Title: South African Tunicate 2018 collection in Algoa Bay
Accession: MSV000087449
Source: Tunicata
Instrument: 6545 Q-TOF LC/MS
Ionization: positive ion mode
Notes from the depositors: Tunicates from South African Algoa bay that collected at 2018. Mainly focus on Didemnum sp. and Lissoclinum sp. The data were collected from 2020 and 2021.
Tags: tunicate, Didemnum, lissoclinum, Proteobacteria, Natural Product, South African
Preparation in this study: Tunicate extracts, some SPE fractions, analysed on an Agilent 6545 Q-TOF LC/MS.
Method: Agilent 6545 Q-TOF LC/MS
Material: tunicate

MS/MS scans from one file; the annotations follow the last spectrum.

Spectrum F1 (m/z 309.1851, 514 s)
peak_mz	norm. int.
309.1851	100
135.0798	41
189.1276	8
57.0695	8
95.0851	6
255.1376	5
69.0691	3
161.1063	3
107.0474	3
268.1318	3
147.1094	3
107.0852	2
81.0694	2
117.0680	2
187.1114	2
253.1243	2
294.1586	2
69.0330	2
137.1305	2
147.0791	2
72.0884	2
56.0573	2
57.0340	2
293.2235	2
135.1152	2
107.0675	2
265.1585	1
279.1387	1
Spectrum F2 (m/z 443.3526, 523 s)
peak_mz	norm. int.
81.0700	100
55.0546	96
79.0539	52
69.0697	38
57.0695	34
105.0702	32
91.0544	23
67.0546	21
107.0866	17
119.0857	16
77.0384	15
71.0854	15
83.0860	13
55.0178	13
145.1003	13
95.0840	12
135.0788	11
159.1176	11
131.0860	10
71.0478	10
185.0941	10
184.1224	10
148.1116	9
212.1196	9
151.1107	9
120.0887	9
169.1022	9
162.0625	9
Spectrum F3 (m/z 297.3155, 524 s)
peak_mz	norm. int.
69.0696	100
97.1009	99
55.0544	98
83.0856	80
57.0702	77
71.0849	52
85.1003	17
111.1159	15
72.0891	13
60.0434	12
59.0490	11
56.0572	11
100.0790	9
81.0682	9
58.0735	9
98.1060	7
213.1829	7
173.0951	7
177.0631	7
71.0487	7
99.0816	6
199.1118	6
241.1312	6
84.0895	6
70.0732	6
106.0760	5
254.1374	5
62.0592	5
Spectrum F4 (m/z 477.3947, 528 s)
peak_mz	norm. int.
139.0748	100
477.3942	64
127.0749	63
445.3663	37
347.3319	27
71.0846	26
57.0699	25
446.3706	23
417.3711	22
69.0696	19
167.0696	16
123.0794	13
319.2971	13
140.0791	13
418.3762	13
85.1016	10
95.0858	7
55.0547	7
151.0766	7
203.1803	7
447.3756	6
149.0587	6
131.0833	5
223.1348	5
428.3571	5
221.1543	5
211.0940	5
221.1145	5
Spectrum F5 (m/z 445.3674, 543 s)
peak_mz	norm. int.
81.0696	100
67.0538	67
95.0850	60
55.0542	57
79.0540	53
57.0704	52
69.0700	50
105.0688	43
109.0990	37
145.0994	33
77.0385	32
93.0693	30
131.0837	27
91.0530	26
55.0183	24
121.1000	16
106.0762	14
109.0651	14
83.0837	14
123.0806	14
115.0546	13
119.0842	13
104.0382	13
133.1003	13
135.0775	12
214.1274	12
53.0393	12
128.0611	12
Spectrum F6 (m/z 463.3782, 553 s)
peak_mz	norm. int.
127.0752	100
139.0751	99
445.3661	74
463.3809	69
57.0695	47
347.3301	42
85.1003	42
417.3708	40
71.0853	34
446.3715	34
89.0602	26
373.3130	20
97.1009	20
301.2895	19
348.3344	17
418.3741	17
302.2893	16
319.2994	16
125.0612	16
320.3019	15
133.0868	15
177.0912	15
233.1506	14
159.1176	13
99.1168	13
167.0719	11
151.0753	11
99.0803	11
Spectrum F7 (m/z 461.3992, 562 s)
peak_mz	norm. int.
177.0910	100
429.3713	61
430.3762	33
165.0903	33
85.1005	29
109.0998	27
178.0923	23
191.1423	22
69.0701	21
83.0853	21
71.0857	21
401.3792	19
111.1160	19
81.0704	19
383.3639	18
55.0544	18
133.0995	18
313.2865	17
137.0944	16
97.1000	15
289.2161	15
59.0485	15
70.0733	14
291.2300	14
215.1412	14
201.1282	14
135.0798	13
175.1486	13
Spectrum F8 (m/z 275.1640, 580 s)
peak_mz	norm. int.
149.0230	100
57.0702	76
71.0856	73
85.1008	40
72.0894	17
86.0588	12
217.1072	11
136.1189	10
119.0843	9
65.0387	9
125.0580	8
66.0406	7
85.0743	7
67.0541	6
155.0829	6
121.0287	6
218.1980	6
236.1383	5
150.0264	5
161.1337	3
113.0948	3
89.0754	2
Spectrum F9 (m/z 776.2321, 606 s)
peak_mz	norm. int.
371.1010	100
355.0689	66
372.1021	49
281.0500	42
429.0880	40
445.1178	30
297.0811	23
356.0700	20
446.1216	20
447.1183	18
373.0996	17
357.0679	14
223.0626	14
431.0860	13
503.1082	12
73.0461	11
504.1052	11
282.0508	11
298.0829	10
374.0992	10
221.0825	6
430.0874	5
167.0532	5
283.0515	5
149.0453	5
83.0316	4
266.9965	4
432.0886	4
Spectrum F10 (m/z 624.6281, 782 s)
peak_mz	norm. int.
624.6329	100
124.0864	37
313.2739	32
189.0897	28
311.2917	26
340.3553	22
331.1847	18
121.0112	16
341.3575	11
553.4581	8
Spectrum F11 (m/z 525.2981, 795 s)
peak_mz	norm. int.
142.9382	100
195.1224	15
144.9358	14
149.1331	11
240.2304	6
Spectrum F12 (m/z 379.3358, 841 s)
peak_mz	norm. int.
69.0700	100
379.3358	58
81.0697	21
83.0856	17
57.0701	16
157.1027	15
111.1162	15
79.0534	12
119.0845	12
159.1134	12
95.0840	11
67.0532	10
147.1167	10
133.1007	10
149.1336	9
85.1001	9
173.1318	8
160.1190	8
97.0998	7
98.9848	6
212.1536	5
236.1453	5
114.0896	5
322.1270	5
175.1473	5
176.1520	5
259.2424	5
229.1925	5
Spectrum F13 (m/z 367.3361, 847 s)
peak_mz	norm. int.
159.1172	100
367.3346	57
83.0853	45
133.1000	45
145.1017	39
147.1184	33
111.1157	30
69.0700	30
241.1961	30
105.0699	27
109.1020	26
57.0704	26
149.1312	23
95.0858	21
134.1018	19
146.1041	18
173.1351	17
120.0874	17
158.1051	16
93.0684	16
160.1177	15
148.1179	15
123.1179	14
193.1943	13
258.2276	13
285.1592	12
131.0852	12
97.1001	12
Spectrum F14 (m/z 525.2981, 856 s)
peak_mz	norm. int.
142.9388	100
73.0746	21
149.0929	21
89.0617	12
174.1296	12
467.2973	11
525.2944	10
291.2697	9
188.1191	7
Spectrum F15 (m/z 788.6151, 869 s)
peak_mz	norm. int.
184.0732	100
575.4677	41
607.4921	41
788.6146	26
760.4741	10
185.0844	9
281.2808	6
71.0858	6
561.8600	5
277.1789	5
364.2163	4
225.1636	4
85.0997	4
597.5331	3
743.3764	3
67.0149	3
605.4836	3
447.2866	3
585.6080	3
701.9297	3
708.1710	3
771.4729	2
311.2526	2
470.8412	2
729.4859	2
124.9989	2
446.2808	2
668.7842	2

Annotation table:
F1 (309.1851): Ion formula C21H25O2+; adduct and structure open.
Peaks:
- 309.1851 C21H25O2+ precursor
- 255.1376 C17H19O2+ (C4H6 lost)
- 189.1276 C13H17O+ (C8H8O lost)
- 187.1114 C13H15O+ (C8H10O lost)
- 135.0798 C9H11O+ (C12H14O lost)
- 107.0852 C8H11+
- 95.0851 C7H11+
- 81.0694 C6H9+
- 69.0691 C5H9+
- 69.0330 C4H5O+
- 57.0695 C4H9+
F2 (443.3526): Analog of Ergosterol peroxide (CC(C)C(C)C=CC(C)C1CCC2C1(C)CCC1C23C=CC2(CC(O)CCC12C)OO3); mass difference +14.0157, +CH2. 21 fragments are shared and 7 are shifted. Formula C29H46O3, [M+H]+. The scaffold is a hypothesis.
Peaks:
- 159.1176 C12H15+
- 145.1003 C11H13+
- 131.0860 C10H11+
- 119.0857 C9H11+
- 105.0702 C8H9+
- 91.0544 C7H7+
- 83.0860 C6H11+
- 81.0700 C6H9+
- 79.0539 C6H7+
- 71.0854 C5H11+
- 69.0697 C5H9+
- 67.0546 C5H7+
- 57.0695 C4H9+
- 55.0546 C4H7+
- 55.0178 C3H3O+
F3 (297.3155): Ion formula C20H41O+; adduct and structure open.
Peaks:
- 111.1159 C8H15+ (C12H26O lost)
- 97.1009 C7H13+
- 85.1003 C6H13+
- 83.0856 C6H11+
- 71.0849 C5H11+
- 71.0487 C4H7O+
- 69.0696 C5H9+
- 59.0490 C3H7O+
- 57.0702 C4H9+
- 55.0544 C4H7+
Chance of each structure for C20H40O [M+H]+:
- phytol, CC(=CCO)CCCC(C)CCCC(C)CCCC(C)C 30%
- not listed 70%
F4 (477.3947): Ion formula C30H53O4+; adduct and structure open.
Peaks:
- 477.3942 C30H53O4+ precursor
- 445.3663 C29H49O3+ (CH4O lost)
- 417.3711 C28H49O2+ (C2H4O2 lost)
- 347.3319 C24H43O+ (C6H10O3 lost)
- 221.1543 C14H21O2+
- 203.1803 C15H23+
- 167.0696 C9H11O3+
- 149.0587 C9H9O2+
- 139.0748 C8H11O2+
- 127.0749 C7H11O2+
- 123.0794 C8H11O+
- 95.0858 C7H11+
- 85.1016 C6H13+
- 71.0846 C5H11+
- 69.0696 C5H9+
- 57.0699 C4H9+
- 55.0547 C4H7+
F5 (445.3674): Ion formula C29H49O3+; adduct and structure open.
Peaks:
- 133.1003 C10H13+
- 128.0611 C10H8+•
- 123.0806 C8H11O+
- 115.0546 C9H7+
- 109.0651 C7H9O+
- 95.0850 C7H11+
- 93.0693 C7H9+
- 81.0696 C6H9+
- 79.0540 C6H7+
- 77.0385 C6H5+
- 69.0700 C5H9+
- 67.0538 C5H7+
- 57.0704 C4H9+
- 55.0542 C4H7+
- 55.0183 C3H3O+
- 53.0393 C4H5+
Chance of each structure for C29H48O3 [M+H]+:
- Cc1c(C)c2c(c(C)c1O)CC(=O)C(C)(CCCC(C)CCCC(C)CCCC(C)C)O2 8%
- Cc1c(C)c2c(c(C=O)c1O)CCC(C)(CCCC(C)CCCC(C)CCCC(C)C)O2 7%
- Cc1cc2c(c(C)c1OC=O)CCC(C)(CCCC(C)CCCC(C)CCCC(C)C)O2 6%
- Cc1c(OC=O)cc2c(c1C)OC(C)(CCCC(C)CCCC(C)CCCC(C)C)CC2 4%
- Cc1c(O)c(C=O)c(C)c2c1CCC(C)(CCCC(C)CCCC(C)CCCC(C)C)O2 4%
- not listed 71%
F6 (463.3782): Ion formula C29H51O4+; adduct and structure open.
Peaks:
- 463.3809 C29H51O4+ precursor
- 445.3661 C29H49O3+ (H2O lost)
- 417.3708 C28H49O2+ (CH2O2 lost)
- 347.3301 C24H43O+ (C5H8O3 lost)
- 319.2994 C22H39O+ (C7H12O3 lost)
- 301.2895 C22H37+ (C7H14O4 lost)
- 177.0912 C11H13O2+
- 159.1176 C12H15+
- 151.0753 C9H11O2+
- 139.0751 C8H11O2+
- 127.0752 C7H11O2+
- 99.1168 C7H15+
- 99.0803 C6H11O+
- 97.1009 C7H13+
- 85.1003 C6H13+
- 71.0853 C5H11+
- 57.0695 C4H9+
Chance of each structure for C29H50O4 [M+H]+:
- CC1=C(C)C(=O)C2(CCC(C)(O)CCCC(C)CCCC(C)CCCC(C)C)OC2(C)C1=O 13%
- Alpha-Tocospiro A, CC(=O)C1(O)C(C)=C(C)C(=O)C12CCC(C)(CCCC(C)CCCC(C)CCCC(C)C)O2 13%
- CC1=C(CCC(C)(O)CCCC(C)CCCC(C)CCCC(C)C)C(=O)C2(C)OC2(C)C1=O 10%
- CC1=C2CCC(C)(CCCC(C)CCCC(C)CCCC(C)C)OC23OC3(C)C(C)(O)C1=O 8%
- CC1=C(C)C(=O)C2(C)OC(C)(CCCC(C)CCCC(C)CCCC(C)C)CCC2(O)C1=O 7%
- not listed 49%
F7 (461.3992): Ion formula C30H53O3+; adduct and structure open.
Peaks:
- 429.3713 C29H49O2+ (CH4O lost)
- 401.3792 C28H49O+ (C2H4O2 lost)
- 289.2161 C19H29O2+ (C11H24O lost)
- 201.1282 C14H17O+
- 191.1423 C13H19O+
- 177.0910 C11H13O2+
- 175.1486 C13H19+
- 165.0903 C10H13O2+
- 135.0798 C9H11O+
- 111.1160 C8H15+
- 85.1005 C6H13+
- 83.0853 C6H11+
- 81.0704 C6H9+
- 71.0857 C5H11+
- 69.0701 C5H9+
- 59.0485 C3H7O+
- 55.0544 C4H7+
F8 (275.1640): Ion formula C17H23O3+; adduct and structure open. Likely class: Benzene and substituted derivatives.
Peaks:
- 149.0230 C8H5O3+ (C9H18 lost)
- 121.0287 C7H5O2+ (C10H18O lost)
- 85.1008 C6H13+ (C11H10O3 lost)
- 71.0856 C5H11+
- 67.0541 C5H7+
- 65.0387 C5H5+
- 57.0702 C4H9+
Chance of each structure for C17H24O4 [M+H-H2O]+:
- monoisononyl phthalate, CC(C)CCCCCCOC(=O)c1ccccc1C(=O)O 22%
- 2-(3,5,5-trimethylhexoxycarbonyl)benzoic acid, CC(CCOC(=O)c1ccccc1C(=O)O)CC(C)(C)C 5%
- not listed 73%
F9 (776.2321): Not annotated.
F10 (624.6281): No confident match or formula.
F11 (525.2981): Not annotated.
F12 (379.3358): Ion formula C28H43+; adduct and structure open. Likely class: Steroids and steroid derivatives.
Peaks:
- 379.3358 C28H43+ precursor
- 259.2424 C19H31+ (C9H12 lost)
- 175.1473 C13H19+
- 173.1318 C13H17+
- 147.1167 C11H15+
- 133.1007 C10H13+
- 119.0845 C9H11+
- 111.1162 C8H15+
- 83.0856 C6H11+
- 81.0697 C6H9+
- 79.0534 C6H7+
- 69.0700 C5H9+
- 67.0532 C5H7+
- 57.0701 C4H9+
Chance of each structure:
- Ergosterol, CC(C)C(C)C=CC(C)C1CCC2C3=CC=C4CC(O)CCC4(C)C3CCC21C as [M+H-H2O]+ 9%
- CC(C)C(C)C(O)CC(C)C1CCC2C3=CC=C4CC(O)CCC4(C)C3CCC21C as [M+H-2H2O]+ 8%
- ergosta-5,7,24(28)-trien-3beta-ol, C=C(CCC(C)C1CCC2C3=CC=C4CC(O)CCC4(C)C3CCC21C)C(C)C as [M+H-H2O]+ 3%
- not listed 80%
F13 (367.3361): Ion formula C27H43+; adduct and structure open. Likely class: Steroids and steroid derivatives.
Peaks:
- 367.3346 C27H43+ precursor
- 241.1961 C18H25+ (C9H18 lost)
- 193.1943 C14H25+ (C13H18 lost)
- 159.1172 C12H15+
- 145.1017 C11H13+
- 131.0852 C10H11+
- 109.1020 C8H13+
- 105.0699 C8H9+
- 95.0858 C7H11+
- 83.0853 C6H11+
- 69.0700 C5H9+
- 57.0704 C4H9+
F14 (525.2981): No annotation.
F15 (788.6151): Fragments are those of a phosphatidylcholine. Mass fits PC 36:1, C44H86NO8P, as [M+H]+.
Peaks:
- 788.6146 C44H87NO8P+ precursor
- 277.1789 C17H25O3+
- 225.1636 C17H21+
- 184.0732 C5H15NO4P+
- 71.0858 C5H11+
